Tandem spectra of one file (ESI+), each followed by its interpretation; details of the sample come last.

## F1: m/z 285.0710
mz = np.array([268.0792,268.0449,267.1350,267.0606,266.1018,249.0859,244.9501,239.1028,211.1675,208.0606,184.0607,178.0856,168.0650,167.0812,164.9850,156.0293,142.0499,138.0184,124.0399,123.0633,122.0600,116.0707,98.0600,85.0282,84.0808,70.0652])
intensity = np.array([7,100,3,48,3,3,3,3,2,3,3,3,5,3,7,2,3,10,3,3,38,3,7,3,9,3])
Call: Likely formula C11H12N2O7 ([M+H]+, ion C11H13N2O7+). Confidence 0.73. Observed at 2.2 min.
Assigned peaks: 268.0449: C11H10NO7+; 267.0606: C11H11N2O6+; 168.0650: C8H10NO3+; 138.0184: C6H4NO3+; 122.0600: C7H8NO+; 98.0600: C5H8NO+; 84.0808: C5H10N+

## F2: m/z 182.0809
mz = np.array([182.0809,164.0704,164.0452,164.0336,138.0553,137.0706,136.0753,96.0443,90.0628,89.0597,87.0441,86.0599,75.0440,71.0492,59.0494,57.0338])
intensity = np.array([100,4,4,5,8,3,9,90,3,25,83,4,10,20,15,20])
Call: Ion formula C9H12NO3+; adduct and structure open. Confidence 0.98. Observed at 0.7 min.
Assigned peaks: 182.0809: C9H12NO3+ precursor; 164.0704: C9H10NO2+; 138.0553: C7H8NO2+; 136.0753: C8H10NO+; 96.0443: C5H6NO+; 89.0597: C4H9O2+; 87.0441: C4H7O2+; 86.0599: C4H8NO+; 75.0440: C3H7O2+; 71.0492: C4H7O+; 59.0494: C3H7O+; 57.0338: C3H5O+

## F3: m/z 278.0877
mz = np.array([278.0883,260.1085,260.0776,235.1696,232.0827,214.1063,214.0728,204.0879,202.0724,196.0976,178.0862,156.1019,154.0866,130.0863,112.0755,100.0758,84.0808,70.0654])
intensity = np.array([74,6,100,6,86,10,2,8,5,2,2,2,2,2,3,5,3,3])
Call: Tentative composition C11H12N5O4+. Confidence 0.60. Observed at 2.2 min.
Assigned peaks: 278.0883: C11H12N5O4+ precursor; 260.0776: C11H10N5O3+; 232.0827: C10H10N5O2+; 204.0879: C9H10N5O+; 202.0724: C9H8N5O+

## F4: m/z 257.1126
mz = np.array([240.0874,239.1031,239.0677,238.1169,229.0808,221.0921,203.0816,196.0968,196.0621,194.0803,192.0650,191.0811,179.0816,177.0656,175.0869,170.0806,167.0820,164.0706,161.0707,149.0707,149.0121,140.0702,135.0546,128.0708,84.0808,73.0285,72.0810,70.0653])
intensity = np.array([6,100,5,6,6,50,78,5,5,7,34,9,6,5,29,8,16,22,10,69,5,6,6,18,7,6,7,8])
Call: Likely formula C11H16N2O5 ([M+H]+, ion C11H17N2O5+). Confidence 0.79. Observed at 2.3 min.
Assigned peaks: 240.0874: C11H14NO5+; 239.1031: C11H15N2O4+; 229.0808: C9H13N2O5+; 221.0921: C11H13N2O3+; 203.0816: C11H11N2O2+; 196.0968: C10H14NO3+; 194.0803: C10H12NO3+; 192.0650: C10H10NO3+; 191.0811: C10H11N2O2+; 179.0816: C9H11N2O2+; 177.0656: C9H9N2O2+; 175.0869: C10H11N2O+; 170.0806: C8H12NO3+; 167.0820: C8H11N2O2+; 164.0706: C9H10NO2+; 161.0707: C9H9N2O+; 149.0707: C8H9N2O+; 140.0702: C7H10NO2+; 135.0546: C7H7N2O+; 128.0708: C6H10NO2+; 84.0808: C5H10N+; 73.0285: C3H5O2+; 72.0810: C4H10N+; 70.0653: C4H8N+

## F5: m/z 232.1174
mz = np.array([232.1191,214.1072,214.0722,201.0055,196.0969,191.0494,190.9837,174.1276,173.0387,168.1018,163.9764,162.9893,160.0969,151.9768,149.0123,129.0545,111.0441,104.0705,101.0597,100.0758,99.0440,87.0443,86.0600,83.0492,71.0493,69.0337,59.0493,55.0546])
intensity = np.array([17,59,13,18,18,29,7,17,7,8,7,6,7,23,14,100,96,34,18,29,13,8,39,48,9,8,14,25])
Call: Tentative composition C10H18NO5+. Confidence 0.78. Observed at 2.2 min.
Assigned peaks: 232.1191: C10H18NO5+ precursor; 214.1072: C10H16NO4+; 196.0969: C10H14NO3+; 168.1018: C9H14NO2+; 160.0969: C7H14NO3+; 129.0545: C6H9O3+; 111.0441: C6H7O2+; 104.0705: C4H10NO2+; 101.0597: C5H9O2+; 100.0758: C5H10NO+; 99.0440: C5H7O2+; 87.0443: C4H7O2+; 86.0600: C4H8NO+; 83.0492: C5H7O+; 71.0493: C4H7O+; 69.0337: C4H5O+; 59.0493: C3H7O+; 55.0546: C4H7+

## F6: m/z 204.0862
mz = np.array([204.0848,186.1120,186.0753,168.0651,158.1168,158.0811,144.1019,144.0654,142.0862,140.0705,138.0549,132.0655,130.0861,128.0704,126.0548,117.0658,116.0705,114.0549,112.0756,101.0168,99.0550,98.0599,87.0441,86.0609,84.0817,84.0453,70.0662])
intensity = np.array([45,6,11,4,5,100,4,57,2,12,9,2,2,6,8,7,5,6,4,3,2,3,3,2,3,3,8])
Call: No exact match. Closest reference: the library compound, CC(C(O)O)N1CC(O)CC1C(=O)O ([M+H]+ 206.1023), shifted by -2.0157 (-H2). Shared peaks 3, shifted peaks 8. Formula C8H13NO5, [M+H]+. Treat the relationship as a lead only. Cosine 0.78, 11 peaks. Observed at 0.7 min.
Assigned peaks: 204.0848: C8H14NO5+ precursor; 186.0753: C8H12NO4+; 168.0651: C8H10NO3+; 158.0811: C7H12NO3+; 144.0654: C6H10NO3+; 142.0862: C7H12NO2+; 140.0705: C7H10NO2+; 132.0655: C5H10NO3+; 116.0705: C5H10NO2+; 114.0549: C5H8NO2+; 86.0609: C4H8NO+; 84.0453: C4H6NO+

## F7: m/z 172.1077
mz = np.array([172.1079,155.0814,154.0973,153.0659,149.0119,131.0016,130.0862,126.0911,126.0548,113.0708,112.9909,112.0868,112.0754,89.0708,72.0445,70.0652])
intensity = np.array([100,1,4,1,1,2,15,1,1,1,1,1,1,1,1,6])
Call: Likely formula C7H13N3O2 ([M+H]+, ion C7H14N3O2+). Confidence 0.96. Observed at 0.7 min.
Structure candidates for C7H13N3O2 [M+H]+, most likely first: 2-(1-carbamimidoylpyrrolidin-2-yl)acetic acid, N=C(N)N1CCCC1CC(=O)O (0.50); none of these (0.50)
Assigned peaks: 172.1079: C7H14N3O2+ precursor; 155.0814: C7H11N2O2+; 154.0973: C7H12N3O+; 130.0862: C6H12NO2+; 126.0548: C6H8NO2+; 112.0868: C5H10N3+; 112.0754: C6H10NO+; 89.0708: C3H9N2O+; 72.0445: C3H6NO+; 70.0652: C4H8N+

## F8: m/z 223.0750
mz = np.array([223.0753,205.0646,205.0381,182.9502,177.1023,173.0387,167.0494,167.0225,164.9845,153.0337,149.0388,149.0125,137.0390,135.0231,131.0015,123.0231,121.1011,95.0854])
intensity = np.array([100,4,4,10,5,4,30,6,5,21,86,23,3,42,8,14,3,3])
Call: Ion formula C10H16NaO2S+; adduct and structure open. Another ion of the same compound would help confirm this. Confidence 0.93. Observed at 1.0 min.
Assigned peaks: 223.0753: C10H16NaO2S+ precursor; 167.0494: C7H12NaOS+; 153.0337: C6H10NaOS+; 149.0388: C7H10NaS+; 135.0231: C6H8NaS+; 123.0231: C5H8NaS+

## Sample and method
Organism or sample type: Equus quagga boehmi
Acquired on: Q Exactive
Method: LC-MS/MS, Q Exactive, DDA
Extract: 50% methanol
Material: feces
Study: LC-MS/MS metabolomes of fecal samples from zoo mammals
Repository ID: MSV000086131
